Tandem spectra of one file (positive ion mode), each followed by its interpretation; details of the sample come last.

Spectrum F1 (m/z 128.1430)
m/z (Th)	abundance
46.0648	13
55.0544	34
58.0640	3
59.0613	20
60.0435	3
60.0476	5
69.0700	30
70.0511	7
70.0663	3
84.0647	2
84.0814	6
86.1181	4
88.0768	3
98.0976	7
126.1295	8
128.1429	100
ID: Likely formula C8H17N ([M+H]+, ion C8H18N+). Eluted at 13.2 min.
Assigned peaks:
  128.1429 C8H18N+ (precursor)
  84.0814 C5H10N+ loss of C3H8
  69.0700 C5H9+ loss of C3H9N
  55.0544 C4H7+ loss of C4H11N
  46.0648 C2H8N+ loss of C6H10

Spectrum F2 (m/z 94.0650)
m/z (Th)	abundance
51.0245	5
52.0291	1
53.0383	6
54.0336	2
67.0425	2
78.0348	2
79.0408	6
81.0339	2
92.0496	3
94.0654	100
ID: Composition C6H8N+; not identified further. Likely class: Pyridines and derivatives. Eluted at 10.6 min.
Assigned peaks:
  94.0654 C6H8N+ (precursor)
  79.0408 C5H5N+•
  78.0348 C5H4N+ loss of CH4
  54.0336 C3H4N+ loss of C3H4
  53.0383 C4H5+ loss of C2H3N

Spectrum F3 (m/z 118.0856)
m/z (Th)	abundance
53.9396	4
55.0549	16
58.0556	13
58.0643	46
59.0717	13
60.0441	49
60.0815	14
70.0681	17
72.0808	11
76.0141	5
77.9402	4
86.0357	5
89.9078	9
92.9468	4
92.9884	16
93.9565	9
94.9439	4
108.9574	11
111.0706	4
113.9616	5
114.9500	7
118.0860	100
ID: Composition C5H12NO2+; not identified further. Eluted at 10.4 min.
Assigned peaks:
  118.0860 C5H12NO2+ (precursor)
  72.0808 C4H10N+ loss of CH2O2
  60.0815 C3H10N+ loss of C2H2O2
  60.0441 C2H6NO+ loss of C3H6O
  58.0643 C3H8N+ loss of C2H4O2
  55.0549 C4H7+ loss of CH5NO2

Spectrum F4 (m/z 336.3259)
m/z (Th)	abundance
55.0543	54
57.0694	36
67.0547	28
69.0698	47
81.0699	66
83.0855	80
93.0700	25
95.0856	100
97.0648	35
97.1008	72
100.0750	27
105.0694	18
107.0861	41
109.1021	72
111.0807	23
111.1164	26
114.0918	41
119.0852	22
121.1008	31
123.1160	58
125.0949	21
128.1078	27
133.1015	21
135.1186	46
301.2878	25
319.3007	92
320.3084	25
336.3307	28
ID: Likely formula C22H41NO ([M+H]+, ion C22H42NO+). Eluted at 11.2 min.
Assigned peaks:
  319.3007 C22H39O+ loss of NH3
  301.2878 C22H37+ loss of H2O + NH3
  133.1015 C10H13+
  128.1078 C7H14NO+
  123.1160 C9H15+
  121.1008 C9H13+
  119.0852 C9H11+
  114.0918 C6H12NO+
  111.1164 C8H15+
  111.0807 C7H11O+
  109.1021 C8H13+
  107.0861 C8H11+
  105.0694 C8H9+
  100.0750 C5H10NO+
  97.1008 C7H13+
  97.0648 C6H9O+
  95.0856 C7H11+
  93.0700 C7H9+
  83.0855 C6H11+
  81.0699 C6H9+
  69.0698 C5H9+
  67.0547 C5H7+
  57.0694 C4H9+
  55.0543 C4H7+

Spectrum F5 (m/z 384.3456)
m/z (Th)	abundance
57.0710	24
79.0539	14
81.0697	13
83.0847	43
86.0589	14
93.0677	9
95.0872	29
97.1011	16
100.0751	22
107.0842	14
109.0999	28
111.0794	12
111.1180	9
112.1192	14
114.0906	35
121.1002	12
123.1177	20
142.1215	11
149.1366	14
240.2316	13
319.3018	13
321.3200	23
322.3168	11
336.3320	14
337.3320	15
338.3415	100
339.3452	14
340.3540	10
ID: Composition C23H46NO3+; not identified further. Eluted at 10.8 min.
Assigned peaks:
  338.3415 C22H44NO+ loss of CH2O2
  240.2316 C15H30NO+
  123.1177 C9H15+
  121.1002 C9H13+
  114.0906 C6H12NO+
  100.0751 C5H10NO+
  97.1011 C7H13+
  83.0847 C6H11+
  81.0697 C6H9+
  79.0539 C6H7+

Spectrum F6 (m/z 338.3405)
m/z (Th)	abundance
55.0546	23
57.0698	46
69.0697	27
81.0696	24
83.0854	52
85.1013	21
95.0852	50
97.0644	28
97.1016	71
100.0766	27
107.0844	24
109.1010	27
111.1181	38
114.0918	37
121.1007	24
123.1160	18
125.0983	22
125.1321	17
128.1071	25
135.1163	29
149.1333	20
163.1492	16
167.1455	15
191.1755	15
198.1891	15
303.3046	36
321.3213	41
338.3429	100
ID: Composition C22H44NO+; not identified further. Likely class: Fatty Acyls. Eluted at 12.2 min.
Assigned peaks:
  338.3429 C22H44NO+ (precursor)
  303.3046 C22H39+ loss of H2O + NH3
  149.1333 C11H17+
  135.1163 C10H15+
  128.1071 C7H14NO+
  125.1321 C9H17+
  123.1160 C9H15+
  121.1007 C9H13+
  114.0918 C6H12NO+
  109.1010 C8H13+
  100.0766 C5H10NO+
  97.1016 C7H13+
  97.0644 C6H9O+
  95.0852 C7H11+
  85.1013 C6H13+
  83.0854 C6H11+
  81.0696 C6H9+
  69.0697 C5H9+
  57.0698 C4H9+
  55.0546 C4H7+

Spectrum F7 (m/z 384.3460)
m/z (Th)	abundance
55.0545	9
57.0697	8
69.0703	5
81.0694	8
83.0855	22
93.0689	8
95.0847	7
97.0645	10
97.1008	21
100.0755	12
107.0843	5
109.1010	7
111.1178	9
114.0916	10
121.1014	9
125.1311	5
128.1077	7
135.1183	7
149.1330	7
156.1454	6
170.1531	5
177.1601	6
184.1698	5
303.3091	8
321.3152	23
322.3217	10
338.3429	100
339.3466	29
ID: Likely formula C23H45NO3 ([M+H]+, ion C23H46NO3+). Eluted at 11.2 min.
Assigned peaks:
  338.3429 C22H44NO+ loss of CH2O2
  321.3152 C22H41O+ loss of CH5NO2
  184.1698 C11H22NO+
  170.1531 C10H20NO+
  149.1330 C11H17+
  128.1077 C7H14NO+
  121.1014 C9H13+
  114.0916 C6H12NO+
  109.1010 C8H13+
  100.0755 C5H10NO+
  97.1008 C7H13+
  97.0645 C6H9O+
  95.0847 C7H11+
  93.0689 C7H9+
  83.0855 C6H11+
  81.0694 C6H9+
  69.0703 C5H9+
  57.0697 C4H9+
  55.0545 C4H7+

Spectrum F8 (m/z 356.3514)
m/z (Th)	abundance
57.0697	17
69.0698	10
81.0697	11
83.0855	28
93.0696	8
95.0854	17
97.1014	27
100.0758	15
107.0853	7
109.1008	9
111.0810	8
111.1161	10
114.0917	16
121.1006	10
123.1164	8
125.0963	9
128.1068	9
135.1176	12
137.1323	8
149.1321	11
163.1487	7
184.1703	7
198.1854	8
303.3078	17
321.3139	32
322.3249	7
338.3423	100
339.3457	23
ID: Composition C22H46NO2+; not identified further. Likely class: Fatty Acyls. Eluted at 10.4 min.
Assigned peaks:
  338.3423 C22H44NO+ loss of H2O
  321.3139 C22H41O+ loss of H2O + NH3
  198.1854 C12H24NO+
  184.1703 C11H22NO+
  163.1487 C12H19+
  149.1321 C11H17+
  137.1323 C10H17+
  135.1176 C10H15+
  128.1068 C7H14NO+
  125.0963 C8H13O+
  123.1164 C9H15+
  121.1006 C9H13+
  114.0917 C6H12NO+
  111.1161 C8H15+
  111.0810 C7H11O+
  109.1008 C8H13+
  107.0853 C8H11+
  100.0758 C5H10NO+
  97.1014 C7H13+
  95.0854 C7H11+
  93.0696 C7H9+
  83.0855 C6H11+
  81.0697 C6H9+
  69.0698 C5H9+
  57.0697 C4H9+

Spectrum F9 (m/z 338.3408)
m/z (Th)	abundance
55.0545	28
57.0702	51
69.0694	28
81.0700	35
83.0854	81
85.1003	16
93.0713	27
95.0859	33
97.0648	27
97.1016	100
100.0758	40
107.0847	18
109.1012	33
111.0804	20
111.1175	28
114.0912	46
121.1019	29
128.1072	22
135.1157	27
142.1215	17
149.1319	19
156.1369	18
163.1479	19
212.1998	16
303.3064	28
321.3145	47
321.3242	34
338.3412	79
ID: Composition C22H44NO+; not identified further. Likely class: Fatty Acyls. Eluted at 10.5 min.
Assigned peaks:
  338.3412 C22H44NO+ (precursor)
  321.3145 C22H41O+ loss of NH3
  212.1998 C13H26NO+
  163.1479 C12H19+
  149.1319 C11H17+
  128.1072 C7H14NO+
  121.1019 C9H13+
  114.0912 C6H12NO+
  111.1175 C8H15+
  111.0804 C7H11O+
  109.1012 C8H13+
  107.0847 C8H11+
  100.0758 C5H10NO+
  97.1016 C7H13+
  97.0648 C6H9O+
  95.0859 C7H11+
  85.1003 C6H13+
  83.0854 C6H11+
  81.0700 C6H9+
  69.0694 C5H9+
  57.0702 C4H9+
  55.0545 C4H7+

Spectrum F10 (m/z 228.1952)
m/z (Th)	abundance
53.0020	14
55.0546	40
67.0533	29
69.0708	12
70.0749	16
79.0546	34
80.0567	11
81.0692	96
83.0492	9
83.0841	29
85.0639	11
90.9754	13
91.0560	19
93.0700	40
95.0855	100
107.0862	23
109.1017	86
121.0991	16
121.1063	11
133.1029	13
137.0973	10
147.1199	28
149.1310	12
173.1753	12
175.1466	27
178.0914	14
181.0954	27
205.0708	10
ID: Composition C13H26NO2+; not identified further. Eluted at 11.1 min.
Assigned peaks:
  109.1017 C8H13+
  107.0862 C8H11+
  95.0855 C7H11+
  93.0700 C7H9+
  85.0639 C5H9O+
  83.0492 C5H7O+
  81.0692 C6H9+
  79.0546 C6H7+
  69.0708 C5H9+
  67.0533 C5H7+
  55.0546 C4H7+
  53.0020 C3HO+

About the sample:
Organism or sample type: Dictyotales
Mass spectrometer: UHPLC-ESI-MS qTof
Preparation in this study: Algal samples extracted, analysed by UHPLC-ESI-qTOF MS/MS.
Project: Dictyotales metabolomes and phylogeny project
